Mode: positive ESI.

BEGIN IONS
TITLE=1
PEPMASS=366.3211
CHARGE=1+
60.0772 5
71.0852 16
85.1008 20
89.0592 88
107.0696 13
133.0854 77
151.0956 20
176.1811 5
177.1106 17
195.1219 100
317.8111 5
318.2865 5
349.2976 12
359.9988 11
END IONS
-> Likely formula C19H40O5 ([M+NH4]+, ion C19H44NO5+). Class: Organooxygen compounds. (p = 0.98). Observed at 9.9 min.
Fragment ions: 71.0852: C5H11+; 85.1008: C6H13+; 107.0696: C4H11O3+; 151.0956: C6H15O4+; 195.1219: C8H19O5+
Possible structures for C19H40O5 [M+NH4]+ (probability): 2-[2-[2-(2-undecoxyethoxy)ethoxy]ethoxy]ethanol, CCCCCCCCCCCOCCOCCOCCOCCO 49%; not listed 51%

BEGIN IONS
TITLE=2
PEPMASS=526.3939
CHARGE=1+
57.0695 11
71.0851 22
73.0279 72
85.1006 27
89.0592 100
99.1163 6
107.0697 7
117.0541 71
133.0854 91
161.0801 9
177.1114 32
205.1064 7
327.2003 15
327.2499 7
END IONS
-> Likely formula C26H52O9 ([M+NH4]+, ion C26H56NO9+). (p = 0.92). Observed at 10.3 min.
Fragment ions: 57.0695: C4H9+; 71.0851: C5H11+; 73.0279: C3H5O2+; 85.1006: C6H13+; 89.0592: C4H9O2+; 99.1163: C7H15+; 107.0697: C4H11O3+; 117.0541: C5H9O3+; 133.0854: C6H13O3+; 161.0801: C7H13O4+; 177.1114: C8H17O4+; 205.1064: C9H17O5+; 327.2003: C14H31O8+
Possible structures for C26H52O9 [M+NH4]+ (probability): CCCCCCCCCCCOCCOCCOCCOCCOCCOCCOCCOC=O (in silico) 9%; CCCCCCCCCCCC(=O)OCCOCCOCCOCCOCCOCCOCCO 6%; not listed 85%

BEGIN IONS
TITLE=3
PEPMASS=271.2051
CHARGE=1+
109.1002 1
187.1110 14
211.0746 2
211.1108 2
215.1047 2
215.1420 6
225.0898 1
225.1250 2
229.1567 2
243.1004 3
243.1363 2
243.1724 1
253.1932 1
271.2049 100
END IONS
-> Ion formula C19H27O+; adduct and structure open. (p = 0.92). Observed at 10.4 min.
Fragment ions: 109.1002: C8H13+; 187.1110: C13H15O+ (loss of C6H12); 215.1420: C15H19O+ (loss of C4H8); 243.1724: C17H23O+ (loss of C2H4); 253.1932: C19H25+ (loss of H2O); 271.2049: C19H27O+ (precursor)

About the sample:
Source given for the study: environmental samples
MS platform: Q Exactive
Setting: GOSHIP cruise, Pacific, deep water (>500 m)
Material: deep seawater dissolved organic matter
Title: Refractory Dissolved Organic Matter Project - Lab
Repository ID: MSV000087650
